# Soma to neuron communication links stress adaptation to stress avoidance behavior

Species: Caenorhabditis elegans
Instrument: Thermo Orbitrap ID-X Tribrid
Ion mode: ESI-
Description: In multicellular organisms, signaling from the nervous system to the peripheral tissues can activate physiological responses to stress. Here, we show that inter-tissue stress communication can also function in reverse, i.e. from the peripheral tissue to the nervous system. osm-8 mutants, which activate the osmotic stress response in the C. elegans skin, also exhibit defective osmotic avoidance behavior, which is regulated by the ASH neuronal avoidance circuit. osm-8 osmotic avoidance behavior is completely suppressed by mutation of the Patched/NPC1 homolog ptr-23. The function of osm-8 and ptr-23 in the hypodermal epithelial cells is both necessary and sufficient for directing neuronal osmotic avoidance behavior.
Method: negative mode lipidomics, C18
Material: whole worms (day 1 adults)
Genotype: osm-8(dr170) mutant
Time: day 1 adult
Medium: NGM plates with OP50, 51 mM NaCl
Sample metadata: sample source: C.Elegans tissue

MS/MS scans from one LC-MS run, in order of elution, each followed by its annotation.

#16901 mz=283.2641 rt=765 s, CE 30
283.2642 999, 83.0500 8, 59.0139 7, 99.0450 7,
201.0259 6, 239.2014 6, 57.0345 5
Composition C18H35O2-; not identified further. May be an in-source fragment.
Peak assignments: 57.0345 = C3H5O-; 59.0139 = C2H3O2-; 83.0500 = C5H7O-; 99.0450 = C5H7O2-; 239.2014 = C15H27O2- (loss of C3H8); 283.2642 = C18H35O2- precursor

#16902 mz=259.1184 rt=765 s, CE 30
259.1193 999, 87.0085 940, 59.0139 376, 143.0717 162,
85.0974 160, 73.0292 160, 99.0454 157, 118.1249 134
Composition C12H19O6-; not identified further.
Peak assignments: 59.0139 = C2H3O2-; 73.0292 = C3H5O2-; 87.0085 = C3H3O3-; 99.0454 = C5H7O2-; 143.0717 = C7H11O3-; 259.1193 = C12H19O6- precursor

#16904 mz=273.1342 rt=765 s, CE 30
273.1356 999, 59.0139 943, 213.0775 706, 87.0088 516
Composition C13H21O6-; not identified further.
Peak assignments: 59.0139 = C2H3O2-; 87.0088 = C3H3O3-; 213.0775 = C10H13O5- (loss of C3H8O); 273.1356 = C13H21O6- precursor

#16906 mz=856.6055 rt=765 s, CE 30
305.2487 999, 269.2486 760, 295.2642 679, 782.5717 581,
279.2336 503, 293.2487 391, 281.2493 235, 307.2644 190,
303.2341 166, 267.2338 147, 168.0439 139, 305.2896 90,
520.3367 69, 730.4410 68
PC 37:3, C45H84NO8P, [M+CH3COO]-; phosphatidylcholine by its class-specific fragments.
Peak assignments: 168.0439 = C4H11NO4P-; 267.2338 = C17H31O2-; 269.2486 = C17H33O2-; 279.2336 = C18H31O2-; 281.2493 = C18H33O2-; 293.2487 = C19H33O2-; 295.2642 = C19H35O2-; 305.2487 = C20H33O2-; 307.2644 = C20H35O2-; 782.5717 = C44H81NO8P- (loss of C3H6O2)

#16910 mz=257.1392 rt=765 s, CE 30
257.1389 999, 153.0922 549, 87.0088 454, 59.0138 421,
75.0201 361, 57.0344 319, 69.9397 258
Composition C13H21O5-; not identified further.
Peak assignments: 57.0344 = C3H5O-; 59.0138 = C2H3O2-; 87.0088 = C3H3O3-; 153.0922 = C9H13O2-; 257.1389 = C13H21O5- precursor

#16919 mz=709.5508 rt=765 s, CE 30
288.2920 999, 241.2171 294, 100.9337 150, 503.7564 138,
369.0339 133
No confident match or formula.

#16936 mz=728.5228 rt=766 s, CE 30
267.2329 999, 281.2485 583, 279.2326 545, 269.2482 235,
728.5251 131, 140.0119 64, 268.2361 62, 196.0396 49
PE 35:2, C40H76NO8P, [M-H]-; phosphatidylethanolamine by its class-specific fragments.
Peak assignments: 140.0119 = C2H7NO4P-; 267.2329 = C17H31O2-; 269.2482 = C17H33O2-; 279.2326 = C18H31O2-; 281.2485 = C18H33O2-; 728.5251 = C40H75NO8P- precursor

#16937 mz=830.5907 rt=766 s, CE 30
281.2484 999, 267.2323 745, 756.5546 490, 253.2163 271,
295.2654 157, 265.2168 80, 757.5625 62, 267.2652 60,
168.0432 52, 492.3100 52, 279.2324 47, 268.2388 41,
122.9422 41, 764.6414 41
Lipid: PC 17:1_18:1 (C43H82NO8P, [M+CH3COO]-).
Peak assignments: 168.0432 = C4H11NO4P-; 253.2163 = C16H29O2-; 265.2168 = C17H29O2-; 267.2323 = C17H31O2-; 279.2324 = C18H31O2-; 281.2484 = C18H33O2-; 492.3100 = C24H47NO7P-; 756.5546 = C42H79NO8P- (loss of C3H6O2)

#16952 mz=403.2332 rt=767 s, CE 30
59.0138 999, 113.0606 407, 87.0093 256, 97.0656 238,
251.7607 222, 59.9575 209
Composition C20H35O8-; not identified further.
Peak assignments: 59.0138 = C2H3O2-; 87.0093 = C3H3O3-; 97.0656 = C6H9O-; 113.0606 = C6H9O2-

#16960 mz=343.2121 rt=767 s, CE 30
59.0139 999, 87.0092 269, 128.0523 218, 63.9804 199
Composition C18H31O6-; not identified further.
Peak assignments: 59.0139 = C2H3O2-; 87.0092 = C3H3O3-

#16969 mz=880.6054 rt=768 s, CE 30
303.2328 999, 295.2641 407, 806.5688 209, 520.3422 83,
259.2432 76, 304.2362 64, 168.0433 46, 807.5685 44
Fragments are those of a phosphatidylcholine. Mass fits PC 19:1_20:4, C47H84NO8P, as [M+CH3COO]-. Chain lengths come from the fragments; sn-positions and double-bond positions are open.
Peak assignments: 168.0433 = C4H11NO4P-; 259.2432 = C19H31-; 295.2641 = C19H35O2-; 303.2328 = C20H31O2-; 520.3422 = C26H51NO7P-; 806.5688 = C46H81NO8P- (loss of C3H6O2)

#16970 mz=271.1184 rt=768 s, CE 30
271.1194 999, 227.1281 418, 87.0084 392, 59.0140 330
Composition C13H19O6-; not identified further.
Peak assignments: 59.0140 = C2H3O2-; 87.0084 = C3H3O3-; 227.1281 = C12H19O4- (loss of CO2); 271.1194 = C13H19O6- precursor

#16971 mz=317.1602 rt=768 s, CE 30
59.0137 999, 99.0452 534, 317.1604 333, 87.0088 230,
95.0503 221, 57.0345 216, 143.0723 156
Composition C15H25O7-; not identified further.
Peak assignments: 57.0345 = C3H5O-; 59.0137 = C2H3O2-; 87.0088 = C3H3O3-; 95.0503 = C6H7O-; 99.0452 = C5H7O2-; 143.0723 = C7H11O3-; 317.1604 = C15H25O7- precursor

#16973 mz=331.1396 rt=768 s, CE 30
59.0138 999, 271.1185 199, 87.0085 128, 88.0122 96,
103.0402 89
Composition C15H23O8-; not identified further.
Peak assignments: 59.0138 = C2H3O2-; 87.0085 = C3H3O3-; 103.0402 = C4H7O3-; 271.1185 = C13H19O6- (loss of C2H4O2)

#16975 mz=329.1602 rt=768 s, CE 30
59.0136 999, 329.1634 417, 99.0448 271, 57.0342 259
Composition C16H25O7-; not identified further.
Peak assignments: 57.0342 = C3H5O-; 59.0136 = C2H3O2-; 99.0448 = C5H7O2-; 329.1634 = C16H25O7- precursor

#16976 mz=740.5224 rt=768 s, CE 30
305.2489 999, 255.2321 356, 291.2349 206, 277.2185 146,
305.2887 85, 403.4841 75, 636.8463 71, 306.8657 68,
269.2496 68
C41H75NO8P-; most likely C41H76NO8P as [M-H]-. No structure assigned.
Peak assignments: 255.2321 = C16H31O2-; 269.2496 = C17H33O2-; 305.2489 = C20H33O2-

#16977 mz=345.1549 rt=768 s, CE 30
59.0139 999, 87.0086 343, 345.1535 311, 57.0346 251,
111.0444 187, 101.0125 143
Composition C16H25O8-; not identified further.
Peak assignments: 57.0346 = C3H5O-; 59.0139 = C2H3O2-; 87.0086 = C3H3O3-; 111.0444 = C6H7O2-; 345.1535 = C16H25O8- precursor

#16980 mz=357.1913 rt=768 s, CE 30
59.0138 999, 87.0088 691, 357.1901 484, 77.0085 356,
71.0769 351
Composition C18H29O7-; not identified further.
Peak assignments: 59.0138 = C2H3O2-; 87.0088 = C3H3O3-; 357.1901 = C18H29O7- precursor

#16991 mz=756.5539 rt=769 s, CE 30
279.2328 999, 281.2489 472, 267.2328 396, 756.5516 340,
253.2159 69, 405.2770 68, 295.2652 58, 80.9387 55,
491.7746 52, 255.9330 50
C42H79NO8P-; most likely C42H80NO8P as [M-H]-. No structure assigned.
Peak assignments: 267.2328 = C17H31O2-; 279.2328 = C18H31O2-; 281.2489 = C18H33O2-; 295.2652 = C19H35O2-; 405.2770 = C21H42O5P-; 756.5516 = C42H79NO8P- precursor

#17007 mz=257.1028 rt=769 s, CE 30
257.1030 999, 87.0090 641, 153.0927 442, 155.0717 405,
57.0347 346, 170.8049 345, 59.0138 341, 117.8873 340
Composition C12H17O6-; not identified further.
Peak assignments: 57.0347 = C3H5O-; 59.0138 = C2H3O2-; 87.0090 = C3H3O3-; 153.0927 = C9H13O2-; 155.0717 = C8H11O3-; 257.1030 = C12H17O6- precursor

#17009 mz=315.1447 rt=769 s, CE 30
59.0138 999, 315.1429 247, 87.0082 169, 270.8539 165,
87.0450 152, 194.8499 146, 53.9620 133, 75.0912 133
Composition C15H23O7-; not identified further.
Peak assignments: 59.0138 = C2H3O2-; 87.0082 = C3H3O3-; 87.0450 = C4H7O2-; 315.1429 = C15H23O7- precursor

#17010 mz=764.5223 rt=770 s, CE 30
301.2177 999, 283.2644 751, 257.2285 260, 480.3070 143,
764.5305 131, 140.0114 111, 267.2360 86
Lipid: PE 18:0_20:5 (C43H76NO8P, [M-H]-).
Peak assignments: 140.0114 = C2H7NO4P-; 283.2644 = C18H35O2-; 301.2177 = C20H29O2-; 764.5305 = C43H75NO8P- precursor

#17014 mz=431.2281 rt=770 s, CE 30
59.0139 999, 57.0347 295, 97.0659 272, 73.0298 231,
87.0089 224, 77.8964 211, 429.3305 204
Composition C21H35O9-; not identified further.
Peak assignments: 57.0347 = C3H5O-; 59.0139 = C2H3O2-; 73.0298 = C3H5O2-; 87.0089 = C3H3O3-; 97.0659 = C6H9O-

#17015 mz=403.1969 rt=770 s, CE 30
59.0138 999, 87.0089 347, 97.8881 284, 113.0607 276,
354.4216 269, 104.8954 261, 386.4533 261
Composition C19H31O9-; not identified further.
Peak assignments: 59.0138 = C2H3O2-; 87.0089 = C3H3O3-; 113.0607 = C6H9O2-

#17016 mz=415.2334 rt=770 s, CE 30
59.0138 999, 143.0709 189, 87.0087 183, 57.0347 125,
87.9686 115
Composition C21H35O8-; not identified further.
Peak assignments: 57.0347 = C3H5O-; 59.0138 = C2H3O2-; 87.0087 = C3H3O3-; 143.0709 = C7H11O3-

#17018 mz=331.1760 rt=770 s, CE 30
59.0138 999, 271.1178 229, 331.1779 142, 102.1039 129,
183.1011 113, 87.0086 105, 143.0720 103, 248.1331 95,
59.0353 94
Composition C16H27O7-; not identified further.
Peak assignments: 59.0138 = C2H3O2-; 87.0086 = C3H3O3-; 143.0720 = C7H11O3-; 271.1178 = C13H19O6- (loss of C3H8O); 331.1779 = C16H27O7- precursor

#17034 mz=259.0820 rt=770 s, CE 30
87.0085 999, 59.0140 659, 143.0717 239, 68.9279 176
Composition C11H15O7-; not identified further.
Peak assignments: 59.0140 = C2H3O2-; 87.0085 = C3H3O3-; 143.0717 = C7H11O3-

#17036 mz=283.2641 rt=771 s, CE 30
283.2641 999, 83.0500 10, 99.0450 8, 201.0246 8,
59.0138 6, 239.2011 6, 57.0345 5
Composition C18H35O2-; not identified further. May be an in-source fragment.
Peak assignments: 57.0345 = C3H5O-; 59.0138 = C2H3O2-; 83.0500 = C5H7O-; 99.0450 = C5H7O2-; 239.2011 = C15H27O2- (loss of C3H8); 283.2641 = C18H35O2- precursor

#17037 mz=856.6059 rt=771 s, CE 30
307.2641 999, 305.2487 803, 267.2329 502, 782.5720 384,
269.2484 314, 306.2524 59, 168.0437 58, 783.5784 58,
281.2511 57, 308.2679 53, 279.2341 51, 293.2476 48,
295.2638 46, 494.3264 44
Fragments are those of a phosphatidylcholine. Mass fits PC 37:3, C45H84NO8P, as [M+CH3COO]-.
Peak assignments: 168.0437 = C4H11NO4P-; 267.2329 = C17H31O2-; 269.2484 = C17H33O2-; 293.2476 = C19H33O2-; 295.2638 = C19H35O2-; 305.2487 = C20H33O2-; 307.2641 = C20H35O2-; 494.3264 = C24H49NO7P-; 782.5720 = C44H81NO8P- (loss of C3H6O2)

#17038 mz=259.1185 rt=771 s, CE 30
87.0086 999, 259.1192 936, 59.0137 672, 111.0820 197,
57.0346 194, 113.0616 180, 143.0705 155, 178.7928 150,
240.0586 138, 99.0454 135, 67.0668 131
Composition C12H19O6-; not identified further.
Peak assignments: 57.0346 = C3H5O-; 59.0137 = C2H3O2-; 87.0086 = C3H3O3-; 99.0454 = C5H7O2-; 111.0820 = C7H11O-; 113.0616 = C6H9O2-; 143.0705 = C7H11O3-; 259.1192 = C12H19O6- precursor
